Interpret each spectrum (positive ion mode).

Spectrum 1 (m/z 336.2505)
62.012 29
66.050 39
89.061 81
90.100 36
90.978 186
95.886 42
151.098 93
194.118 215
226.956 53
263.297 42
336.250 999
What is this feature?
Composition C18H35NNaO3+; not identified further. This ion alone may not settle the call. Estimated probability 0.92. Observed at 685 s.
Peaks: 194.118 = C9H17NNaO2+ (loss of C9H18O); 336.250 = C18H35NNaO3+ (precursor)

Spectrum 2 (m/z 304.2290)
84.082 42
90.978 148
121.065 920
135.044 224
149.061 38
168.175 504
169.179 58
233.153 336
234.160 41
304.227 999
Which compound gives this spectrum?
Composition C19H30NO2+; not identified further. Likely class: Organooxygen compounds. Estimated probability 1.00. Observed at 527 s.
Peaks: 84.082 = C5H10N+; 121.065 = C8H9O+ (loss of C11H21NO); 135.044 = C8H7O2+ (loss of C11H23N); 149.061 = C9H9O2+ (loss of C10H21N); 168.175 = C11H22N+ (loss of C8H8O2); 233.153 = C15H21O2+ (loss of C4H9N); 304.227 = C19H30NO2+ (precursor)

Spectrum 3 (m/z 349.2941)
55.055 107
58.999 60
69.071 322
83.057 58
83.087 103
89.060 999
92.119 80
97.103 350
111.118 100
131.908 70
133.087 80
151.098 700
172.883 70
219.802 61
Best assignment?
C19H41O5+; most likely C19H40O5 as [M+H]+. No structure assigned. Estimated probability 0.94. Observed at 701 s.
Peaks: 55.055 = C4H7+; 69.071 = C5H9+; 83.087 = C6H11+; 97.103 = C7H13+; 111.118 = C8H15+; 151.098 = C6H15O4+ (loss of C13H26O)

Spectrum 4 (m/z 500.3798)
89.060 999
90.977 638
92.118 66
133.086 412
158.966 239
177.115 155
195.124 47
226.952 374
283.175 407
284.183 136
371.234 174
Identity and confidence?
C24H54NO9+; most likely C24H50O9 as [M+NH4]+. No structure assigned. Likely class: Organooxygen compounds. Estimated probability 0.96. Observed at 694 s.
Peaks: 89.060 = C4H9O2+; 133.086 = C6H13O3+; 195.124 = C8H19O5+; 283.175 = C12H27O7+

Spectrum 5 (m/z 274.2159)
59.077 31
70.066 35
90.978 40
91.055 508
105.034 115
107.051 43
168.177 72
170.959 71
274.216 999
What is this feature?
Composition C18H28NO+; not identified further. Estimated probability 0.97. Observed at 502 s.
Peaks: 70.066 = C4H8N+; 91.055 = C7H7+ (loss of C11H21NO); 105.034 = C7H5O+ (loss of C11H23N); 107.051 = C7H7O+ (loss of C11H21N); 274.216 = C18H28NO+ (precursor)

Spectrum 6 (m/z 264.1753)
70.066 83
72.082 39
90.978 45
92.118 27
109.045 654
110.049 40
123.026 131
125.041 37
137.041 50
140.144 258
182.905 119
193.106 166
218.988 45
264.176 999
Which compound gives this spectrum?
C16H23FNO+; most likely C16H22FNO as [M+H]+. No structure assigned. Likely class: Organooxygen compounds. Estimated probability 0.99. Observed at 368 s.
Peaks: 70.066 = C4H8N+ (loss of C12H15FO); 72.082 = C4H10N+ (loss of C12H13FO); 109.045 = C7H6F+ (loss of C9H17NO); 123.026 = C7H4FO+ (loss of C9H19N); 125.041 = C7H6FO+ (loss of C9H17N); 137.041 = C8H6FO+ (loss of C8H17N); 140.144 = C9H18N+ (loss of C7H5FO); 264.176 = C16H23FNO+ (precursor)
Structure candidates for C16H22FNO [M+H]+, most likely first: 1-(4-fluorophenyl)-2-pyrrolidin-1-ylhexan-1-one, CCCCC(C(=O)c1ccc(F)cc1)N1CCCC1 (45%); something else (55%)

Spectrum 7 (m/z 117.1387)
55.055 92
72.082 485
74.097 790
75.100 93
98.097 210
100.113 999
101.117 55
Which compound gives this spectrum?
C6H17N2+; most likely C6H16N2 as [M+H]+. No structure assigned. Likely class: Organonitrogen compounds. Estimated probability 0.95. Observed at 701 s.
Peaks: 55.055 = C4H7+ (loss of C2H10N2); 72.082 = C4H10N+ (loss of C2H7N); 74.097 = C4H12N+ (loss of C2H5N); 100.113 = C6H14N+ (loss of NH3)
Structure candidates for C6H16N2 [M+H]+, most likely first: N',N'-diethylethane-1,2-diamine, CCN(CC)CCN (13%); something else (87%)

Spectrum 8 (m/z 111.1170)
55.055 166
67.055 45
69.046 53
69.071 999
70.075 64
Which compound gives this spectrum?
Composition C8H15+; not identified further. Estimated probability 1.00. Observed at 200 s.
Peaks: 55.055 = C4H7+ (loss of C4H8); 67.055 = C5H7+ (loss of C3H8); 69.071 = C5H9+ (loss of C3H6)

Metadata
Study organism: Law enforcement seizures, Powder
Run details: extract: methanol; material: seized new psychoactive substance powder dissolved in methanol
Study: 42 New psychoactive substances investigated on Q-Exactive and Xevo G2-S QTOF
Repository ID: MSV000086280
